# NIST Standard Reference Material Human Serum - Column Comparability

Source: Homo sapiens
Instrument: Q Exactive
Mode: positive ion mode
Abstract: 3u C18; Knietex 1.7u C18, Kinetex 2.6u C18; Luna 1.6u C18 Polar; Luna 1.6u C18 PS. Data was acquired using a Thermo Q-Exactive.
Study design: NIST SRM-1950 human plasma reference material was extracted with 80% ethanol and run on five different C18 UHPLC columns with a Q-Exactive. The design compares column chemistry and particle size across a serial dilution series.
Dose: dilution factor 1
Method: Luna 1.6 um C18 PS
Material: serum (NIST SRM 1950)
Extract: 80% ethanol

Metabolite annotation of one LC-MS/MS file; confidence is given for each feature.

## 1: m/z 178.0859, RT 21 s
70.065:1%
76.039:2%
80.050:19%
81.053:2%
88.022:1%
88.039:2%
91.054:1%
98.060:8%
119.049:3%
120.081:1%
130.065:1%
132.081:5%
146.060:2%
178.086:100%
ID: Ion formula C10H12NO2+; adduct and structure open. Confidence 0.98.
Peak assignments: 76.039: C2H6NO2+; 80.050: C5H6N+ (loss of C5H6O2); 88.039: C3H6NO2+ (loss of C7H6); 91.054: C7H7+ (loss of C3H5NO2); 98.060: C5H8NO+ (loss of C5H4O); 119.049: C8H7O+ (loss of C2H5NO); 120.081: C8H10N+ (loss of C2H2O2); 130.065: C9H8N+ (loss of CH4O2); 132.081: C9H10N+ (loss of CH2O2); 146.060: C9H8NO+ (loss of CH4O); 178.086: C10H12NO2+ precursor

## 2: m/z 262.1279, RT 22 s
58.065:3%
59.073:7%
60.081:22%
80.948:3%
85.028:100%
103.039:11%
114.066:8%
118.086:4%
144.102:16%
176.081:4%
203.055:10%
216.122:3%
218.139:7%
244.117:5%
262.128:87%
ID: CAR 4:1;O2, C11H19NO6, [M+H]+; acylcarnitine by its class-specific fragments.
Peak assignments: 60.081: C3H10N+; 85.028: C4H5O2+; 103.039: C4H7O3+; 144.102: C7H14NO2+; 203.055: C8H11O6+ (loss of C3H9N); 218.139: C10H20NO4+ (loss of CO2); 244.117: C11H18NO5+ (loss of H2O); 262.128: C11H20NO6+ precursor

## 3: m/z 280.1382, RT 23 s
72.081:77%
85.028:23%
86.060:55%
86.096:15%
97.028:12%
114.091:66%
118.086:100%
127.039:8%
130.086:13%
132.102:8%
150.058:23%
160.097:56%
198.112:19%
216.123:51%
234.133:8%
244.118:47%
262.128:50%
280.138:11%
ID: Likely formula C11H21NO7 ([M+H]+, ion C11H22NO7+). Confidence 0.96.
Ranked candidates for C11H21NO7 [M+H]+: CC(C)C(NC(C=O)C(O)C(O)C(O)CO)C(=O)O, p=0.15; N-(1-deoxy-fructopyranos-1-yl)-valine betaine, CC(C)C(NCC1(O)OCC(O)C(O)C1O)C(=O)O, p=0.10; CC(C)C(NCC(=O)C(O)C(O)C(O)CO)C(=O)O, p=0.07; N-(1-Deoxy-1-fructosyl)valine, CC(C)C(NCC1(O)OC(CO)C(O)C1O)C(=O)O, p=0.05; CC(C)C(NC1OC(CO)C(O)C(O)C1O)C(=O)O, p=0.04; none of these, p=0.59
Peak assignments: 72.081: C4H10N+; 85.028: C4H5O2+; 86.060: C4H8NO+; 86.096: C5H12N+; 97.028: C5H5O2+; 114.091: C6H12NO+; 118.086: C5H12NO2+; 127.039: C6H7O3+; 130.086: C6H12NO2+; 132.102: C6H14NO2+; 160.097: C7H14NO3+; 198.112: C10H16NO3+ (loss of CH6O4); 216.123: C10H18NO4+ (loss of CH2O2 + H2O); 234.133: C10H20NO5+ (loss of CH2O2); 244.118: C11H18NO5+ (loss of 2 H2O); 262.128: C11H20NO6+ (loss of H2O); 280.138: C11H22NO7+ precursor

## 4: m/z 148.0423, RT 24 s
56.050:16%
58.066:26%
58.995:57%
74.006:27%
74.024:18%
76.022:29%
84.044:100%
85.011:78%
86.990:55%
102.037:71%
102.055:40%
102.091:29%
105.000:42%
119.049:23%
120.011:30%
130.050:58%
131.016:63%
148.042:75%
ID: Ion formula C5H10NO2S+; adduct and structure open. Confidence 1.00.
Peak assignments: 56.050: C3H6N+ (loss of C2H4O2S); 58.066: C3H8N+ (loss of C2H2O2S); 58.995: C2H3S+ (loss of C3H7NO2); 74.006: C2H4NS+ (loss of C3H6O2); 74.024: C2H4NO2+ (loss of C3H6S); 76.022: C2H6NS+ (loss of C3H4O2); 84.044: C4H6NO+ (loss of CH4OS); 85.011: C4H5S+ (loss of CH5NO2); 86.990: C3H3OS+ (loss of C2H7NO); 102.037: C4H8NS+ (loss of CH2O2); 102.055: C4H8NO2+ (loss of CH2S); 105.000: C3H5O2S+ (loss of C2H5N); 120.011: C3H6NO2S+ (loss of C2H4); 131.016: C5H7O2S+ (loss of NH3); 148.042: C5H10NO2S+ precursor

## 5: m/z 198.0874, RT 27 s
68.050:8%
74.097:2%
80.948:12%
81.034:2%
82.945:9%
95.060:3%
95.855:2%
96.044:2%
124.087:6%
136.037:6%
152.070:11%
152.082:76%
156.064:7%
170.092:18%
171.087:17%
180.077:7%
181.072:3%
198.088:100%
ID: Ion formula C8H12N3O3+; adduct and structure open. Confidence 0.96.
Peak assignments: 68.050: C4H6N+; 124.087: C6H10N3+ (loss of C2H2O3); 152.082: C7H10N3O+ (loss of CH2O2); 170.092: C7H12N3O2+ (loss of CO); 180.077: C8H10N3O2+ (loss of H2O); 198.088: C8H12N3O3+ precursor

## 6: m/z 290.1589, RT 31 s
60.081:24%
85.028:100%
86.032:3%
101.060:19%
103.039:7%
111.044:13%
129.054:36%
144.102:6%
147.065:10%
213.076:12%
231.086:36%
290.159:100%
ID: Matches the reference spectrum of CAR 6:1;O2: C13H23NO6, ion [M+H]+. The places of the oxygens and of any double bond are not determined.
Peak assignments: 60.081: C3H10N+; 85.028: C4H5O2+; 101.060: C5H9O2+; 103.039: C4H7O3+; 111.044: C6H7O2+; 129.054: C6H9O3+; 144.102: C7H14NO2+; 213.076: C10H13O5+ (loss of C3H11NO); 231.086: C10H15O6+ (loss of C3H9N); 290.159: C13H24NO6+ precursor

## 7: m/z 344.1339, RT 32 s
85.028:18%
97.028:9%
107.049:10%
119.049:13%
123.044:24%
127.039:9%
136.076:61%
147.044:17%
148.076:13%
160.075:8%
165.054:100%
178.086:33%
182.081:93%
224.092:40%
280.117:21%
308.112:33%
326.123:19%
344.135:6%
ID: Ion formula C15H22NO8+; adduct and structure open. Class: Carboxylic acids and derivatives. Confidence 1.00.
Peak assignments: 85.028: C4H5O2+; 97.028: C5H5O2+; 107.049: C7H7O+; 119.049: C8H7O+; 123.044: C7H7O2+; 127.039: C6H7O3+; 136.076: C8H10NO+; 147.044: C9H7O2+; 148.076: C9H10NO+; 160.075: C10H10NO+; 165.054: C9H9O3+; 178.086: C10H12NO2+; 182.081: C9H12NO3+; 224.092: C11H14NO4+; 280.117: C14H18NO5+ (loss of CH2O2 + H2O); 308.112: C15H18NO6+ (loss of 2 H2O); 326.123: C15H20NO7+ (loss of H2O); 344.135: C15H22NO8+ precursor

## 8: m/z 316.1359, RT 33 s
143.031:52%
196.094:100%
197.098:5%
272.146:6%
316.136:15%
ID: Likely formula C12H23NO7 ([M+Na]+, ion C12H23NNaO7+). Confidence 0.99.
Ranked candidates for C12H23NO7 [M+Na]+: CCC(C)C(NC(C=O)C(O)C(O)C(O)CO)C(=O)O (in silico), p=0.13; CC(C)CC(NC(C=O)C(O)C(O)C(O)CO)C(=O)O, p=0.13; CC(C)CC(NC1OC(CO)C(O)C(O)C1O)C(=O)O, p=0.03; none of these, p=0.71
Peak assignments: 143.031: C4H8NaO4+; 196.094: C8H15NNaO3+; 272.146: C11H23NNaO5+ (loss of CO2); 316.136: C12H23NNaO7+ precursor

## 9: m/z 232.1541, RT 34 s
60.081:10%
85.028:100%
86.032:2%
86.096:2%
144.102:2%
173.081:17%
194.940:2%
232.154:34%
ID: Lipid CAR 4:0 (C11H22NO4, [M]+), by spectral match.
Peak assignments: 60.081: C3H10N+; 85.028: C4H5O2+; 144.102: C7H14NO2+ (loss of C4H8O2); 173.081: C8H13O4+ (loss of C3H9N); 232.154: C11H22NO4+ precursor

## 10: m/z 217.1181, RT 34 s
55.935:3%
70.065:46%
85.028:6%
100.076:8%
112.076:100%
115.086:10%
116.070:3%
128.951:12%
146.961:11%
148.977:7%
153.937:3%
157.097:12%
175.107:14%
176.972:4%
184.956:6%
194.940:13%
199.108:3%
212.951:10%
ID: C9H16N2O4, [M+H]+: 2,5-Bis(acetylamino)pentanoic acid or an isomer (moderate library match). CC(=O)NCCCC(NC(C)=O)C(=O)O.
Peak assignments: 70.065: C4H8N+; 85.028: C4H5O2+; 112.076: C6H10NO+; 115.086: C5H11N2O+; 116.070: C5H10NO2+; 157.097: C7H13N2O2+ (loss of C2H4O2); 175.107: C7H15N2O3+ (loss of C2H2O); 199.108: C9H15N2O3+ (loss of H2O)

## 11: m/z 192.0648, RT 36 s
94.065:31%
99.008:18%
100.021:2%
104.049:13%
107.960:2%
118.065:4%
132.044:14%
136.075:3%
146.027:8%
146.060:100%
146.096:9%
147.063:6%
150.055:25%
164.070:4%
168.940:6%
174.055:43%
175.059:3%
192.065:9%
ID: Likely formula C10H9NO3 ([M+H]+, ion C10H10NO3+). Confidence 0.87.
Peak assignments: 94.065: C6H8N+ (loss of C4H2O3); 99.008: C4H3O3+ (loss of C6H7N); 104.049: C7H6N+ (loss of C3H4O3); 132.044: C8H6NO+ (loss of C2H4O2); 146.060: C9H8NO+ (loss of CH2O2); 150.055: C8H8NO2+ (loss of C2H2O); 164.070: C9H10NO2+ (loss of CO); 174.055: C10H8NO2+ (loss of H2O); 192.065: C10H10NO3+ precursor

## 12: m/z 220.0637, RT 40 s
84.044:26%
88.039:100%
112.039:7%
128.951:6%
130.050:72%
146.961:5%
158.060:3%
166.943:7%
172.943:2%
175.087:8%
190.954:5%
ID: Likely formula C8H13NO4S ([M+H]+, ion C8H14NO4S+). Confidence 0.95.
Ranked candidates for C8H13NO4S [M+H]+: N-acetylalliin, C=CCS(=O)CC(NC(C)=O)C(=O)O, p=0.12; none of these, p=0.88
Peak assignments: 84.044: C4H6NO+; 88.039: C3H6NO2+; 112.039: C5H6NO2+; 130.050: C5H8NO3+ (loss of C3H6OS)

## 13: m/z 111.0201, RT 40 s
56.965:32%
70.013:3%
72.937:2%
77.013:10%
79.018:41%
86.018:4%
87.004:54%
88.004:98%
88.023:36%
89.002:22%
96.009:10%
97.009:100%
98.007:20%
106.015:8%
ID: Unknown.

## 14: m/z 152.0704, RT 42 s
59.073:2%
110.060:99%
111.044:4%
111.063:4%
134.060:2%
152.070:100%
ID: Ion formula C8H10NO2+; adduct and structure open. Confidence 1.00.
Peak assignments: 110.060: C6H8NO+ (loss of C2H2O); 152.070: C8H10NO2+ precursor

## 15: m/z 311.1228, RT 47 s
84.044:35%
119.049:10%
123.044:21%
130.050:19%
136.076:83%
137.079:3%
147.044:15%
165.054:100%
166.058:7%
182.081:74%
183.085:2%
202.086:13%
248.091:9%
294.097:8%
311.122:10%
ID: [M+H]+ of Glutamyltyrosine (C14H18N2O6); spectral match. C(=O)(O)C(Cc1ccc(O)cc1)NC(=O)CCC(N)C(=O)O.
Peak assignments: 84.044: C4H6NO+; 119.049: C8H7O+; 123.044: C7H7O2+; 130.050: C5H8NO3+ (*C(=O)CCC(N)C(=O)O); 136.076: C8H10NO+ tyrosine immonium; 147.044: C9H7O2+; 165.054: C9H9O3+ (*C(Cc1ccc(O)cc1)C(=O)O); 182.081: C9H12NO3+ (*NC(Cc1ccc(O)cc1)C(=O)O); 202.086: C12H12NO2+; 248.091: C13H14NO4+ (loss of CH5NO2); 294.097: C14H16NO6+ (loss of NH3); 311.122: C14H19N2O6+ precursor

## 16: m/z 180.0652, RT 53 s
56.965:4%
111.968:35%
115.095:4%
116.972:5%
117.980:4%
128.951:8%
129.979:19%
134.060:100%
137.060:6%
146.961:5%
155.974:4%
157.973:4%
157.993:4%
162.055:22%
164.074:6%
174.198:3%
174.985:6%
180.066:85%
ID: Ion formula C9H10NO3+; adduct and structure open. Confidence 0.99.
Ranked candidates for C9H9NO3 [M+H]+: Hippuric acid, O=C(O)CNC(=O)c1ccccc1, p=0.16; p-hydroxyphenylpyruvic acid imine, N=C(Cc1ccc(O)cc1)C(=O)O, p=0.04; none of these, p=0.80
Peak assignments: 134.060: C8H8NO+ (loss of CH2O2); 137.060: C8H9O2+ (loss of HNCO); 162.055: C9H8NO2+ (loss of H2O); 180.066: C9H10NO3+ precursor

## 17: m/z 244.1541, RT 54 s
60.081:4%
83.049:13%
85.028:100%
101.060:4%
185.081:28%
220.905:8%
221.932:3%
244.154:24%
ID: CAR 5:1, C12H22NO4, [M]+ (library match).
Peak assignments: 60.081: C3H10N+; 83.049: C5H7O+; 85.028: C4H5O2+; 101.060: C5H9O2+; 185.081: C9H13O4+ (loss of C3H9N); 244.154: C12H22NO4+ precursor

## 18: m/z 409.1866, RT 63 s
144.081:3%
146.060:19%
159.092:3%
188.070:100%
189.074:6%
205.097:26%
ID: Ion formula C22H25N4O4+; adduct and structure open. Confidence 0.99.
Ranked candidates for C11H12N2O2 [2M+H]+: Tryptophan, NC(Cc1c[nH]c2ccccc12)C(=O)O, p=0.30; none of these, p=0.70
Peak assignments: 146.060: C9H8NO+; 188.070: C11H10NO2+; 205.097: C11H13N2O2+

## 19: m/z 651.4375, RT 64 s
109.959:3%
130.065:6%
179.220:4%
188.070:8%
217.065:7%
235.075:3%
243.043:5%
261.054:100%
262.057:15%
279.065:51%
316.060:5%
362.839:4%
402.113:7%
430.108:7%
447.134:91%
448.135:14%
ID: Not annotated.

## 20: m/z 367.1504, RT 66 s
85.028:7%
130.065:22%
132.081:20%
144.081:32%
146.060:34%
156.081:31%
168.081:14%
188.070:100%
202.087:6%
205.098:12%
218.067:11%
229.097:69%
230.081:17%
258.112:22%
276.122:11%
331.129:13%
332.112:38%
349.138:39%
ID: C17H22N2O7, [M+H]+: 1-beta-D-Glucopyranosyl-L-tryptophan or an isomer (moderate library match). NC(Cc1cn(C2OC(CO)C(O)C(O)C2O)c2ccccc12)C(=O)O.
Peak assignments: 85.028: C4H5O2+; 130.065: C9H8N+; 132.081: C9H10N+; 144.081: C10H10N+; 146.060: C9H8NO+; 156.081: C11H10N+; 168.081: C12H10N+; 188.070: C11H10NO2+; 202.087: C12H12NO2+; 218.067: C8H12NO6+; 229.097: C13H13N2O2+; 230.081: C13H12NO3+; 258.112: C15H16NO3+; 276.122: C15H18NO4+ (loss of C2H5NO3); 332.112: C17H18NO6+ (loss of H2O + NH3)

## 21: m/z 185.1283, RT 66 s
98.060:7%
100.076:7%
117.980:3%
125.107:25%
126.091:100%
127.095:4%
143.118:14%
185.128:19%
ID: Ion formula C9H17N2O2+; adduct and structure open. Confidence 1.00.
Peak assignments: 98.060: C5H8NO+ (loss of C4H9NO); 100.076: C5H10NO+ (loss of C4H7NO); 125.107: C7H13N2+ (loss of C2H4O2); 126.091: C7H12NO+ (loss of C2H5NO); 143.118: C7H15N2O+ (loss of C2H2O); 185.128: C9H17N2O2+ precursor

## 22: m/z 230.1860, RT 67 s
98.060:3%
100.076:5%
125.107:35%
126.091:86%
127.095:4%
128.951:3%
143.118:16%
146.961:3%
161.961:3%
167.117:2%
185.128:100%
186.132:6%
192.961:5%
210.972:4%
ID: Ion formula C11H24N3O2+; adduct and structure open. Class: Carboxylic acids and derivatives. Confidence 0.98.
Peak assignments: 100.076: C5H10NO+; 125.107: C7H13N2+; 126.091: C7H12NO+; 143.118: C7H15N2O+ (loss of C4H9NO); 185.128: C9H17N2O2+ (loss of C2H7N)

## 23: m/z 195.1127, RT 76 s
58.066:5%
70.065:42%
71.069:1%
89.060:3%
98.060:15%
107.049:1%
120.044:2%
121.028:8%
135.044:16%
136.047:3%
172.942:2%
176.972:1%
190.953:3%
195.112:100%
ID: Likely formula C10H14N2O2 ([M+H]+, ion C10H15N2O2+). Confidence 0.91.
Ranked candidates for C10H14N2O2 [M+H]+: O=C1C2CCCN2C(=O)C2CCCN12, p=0.35; C=CCC1NC(=O)C2CCCN2C1=O, p=0.03; none of these, p=0.62
Peak assignments: 58.066: C3H8N+; 70.065: C4H8N+; 98.060: C5H8NO+ (loss of C5H7NO); 120.044: C7H6NO+ (loss of C3H9NO); 121.028: C7H5O2+ (loss of C3H10N2); 135.044: C8H7O2+ (loss of C2H8N2); 195.112: C10H15N2O2+ precursor

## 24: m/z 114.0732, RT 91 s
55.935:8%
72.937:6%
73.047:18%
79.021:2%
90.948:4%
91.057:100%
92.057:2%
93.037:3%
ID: Unassigned.

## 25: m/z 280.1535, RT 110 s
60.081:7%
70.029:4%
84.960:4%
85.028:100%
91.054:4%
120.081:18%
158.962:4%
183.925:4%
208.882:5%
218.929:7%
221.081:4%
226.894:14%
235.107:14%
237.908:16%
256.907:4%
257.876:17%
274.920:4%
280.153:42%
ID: Ion formula C15H22NO4+; adduct and structure open. Confidence 0.98.
Peak assignments: 60.081: C3H10N+; 70.029: C3H4NO+; 85.028: C4H5O2+; 91.054: C7H7+; 120.081: C8H10N+; 221.081: C12H13O4+ (loss of C3H9N); 280.153: C15H22NO4+ precursor

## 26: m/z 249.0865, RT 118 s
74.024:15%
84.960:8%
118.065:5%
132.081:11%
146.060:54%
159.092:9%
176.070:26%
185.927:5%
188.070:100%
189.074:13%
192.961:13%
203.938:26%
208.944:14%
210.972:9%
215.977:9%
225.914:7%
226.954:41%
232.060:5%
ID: Likely formula C12H12N2O4 ([M+H]+, ion C12H13N2O4+). Confidence 0.96.
Ranked candidates for C12H12N2O4 [M+H]+: 2-(carboxyamino)-3-(1H-indol-3-yl)propanoic acid, O=C(O)NC(Cc1c[nH]c2ccccc12)C(=O)O, p=0.38; 3-(2-amino-2-carboxyethyl)indole-1-carboxylic acid, NC(Cc1cn(C(=O)O)c2ccccc12)C(=O)O, p=0.35; none of these, p=0.27
Peak assignments: 74.024: C2H4NO2+; 118.065: C8H8N+; 132.081: C9H10N+; 146.060: C9H8NO+; 159.092: C10H11N2+ (loss of C2H2O4); 176.070: C10H10NO2+ (loss of C2H3NO2); 188.070: C11H10NO2+ (loss of CH3NO2); 232.060: C12H10NO4+ (loss of NH3)

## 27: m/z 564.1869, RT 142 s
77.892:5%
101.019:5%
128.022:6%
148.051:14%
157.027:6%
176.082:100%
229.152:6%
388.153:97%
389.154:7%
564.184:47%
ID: Likely formula C25H30ClN5O8 ([M+H]+, ion C25H31ClN5O8+). Confidence 0.95.
Ranked candidates for C25H30ClN5O8 [M+H]+: O=C(O)C1OC(Oc2ccc(N3CCN(CCCn4nc5ccccn5c4=O)CC3)cc2Cl)C(O)C(O)C1O (in silico), p=0.21; none of these, p=0.79
Peak assignments: 148.051: C7H6N3O+; 176.082: C9H10N3O+; 388.153: C19H23ClN5O2+; 564.184: C25H31ClN5O8+ precursor

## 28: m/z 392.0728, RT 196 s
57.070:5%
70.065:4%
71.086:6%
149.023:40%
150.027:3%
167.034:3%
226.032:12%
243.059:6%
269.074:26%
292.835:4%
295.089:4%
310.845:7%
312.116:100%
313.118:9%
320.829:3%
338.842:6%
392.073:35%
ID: Likely formula C17H17N3O4S2 ([M+H]+, ion C17H18N3O4S2+). Class: Benzothiazepines. Confidence 0.92.
Ranked candidates for C17H17N3O4S2 [M+H]+: O=S(=O)(O)Oc1ccc2c(c1)Sc1ccccc1C(N1CCNCC1)=N2 (in silico), p=0.18; none of these, p=0.82
Peak assignments: 57.070: C4H9+; 70.065: C4H8N+; 71.086: C5H11+; 149.023: C8H5O3+; 243.059: C13H11N2OS+; 269.074: C15H13N2OS+; 312.116: C17H18N3OS+ (loss of SO3); 392.073: C17H18N3O4S2+ precursor

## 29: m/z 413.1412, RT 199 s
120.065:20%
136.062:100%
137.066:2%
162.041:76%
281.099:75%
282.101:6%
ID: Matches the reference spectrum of N6-Threonylcarbamoyladenosine. Formula C15H20N6O8, ion [M+H]+, structure CC(O)C(NC(=O)Nc1ncnc2c1ncn2C1OC(CO)C(O)C1O)C(=O)O.
Peak assignments: 120.065: C4H10NO3+ (*NC(C(=O)O)C(C)O); 136.062: C5H6N5+ protonated adenine; 162.041: C6H4N5O+; 281.099: C10H13N6O4+ (*n1cnc2c(NC(=O)NC(C(=O)O)C(C)O)ncnc21)
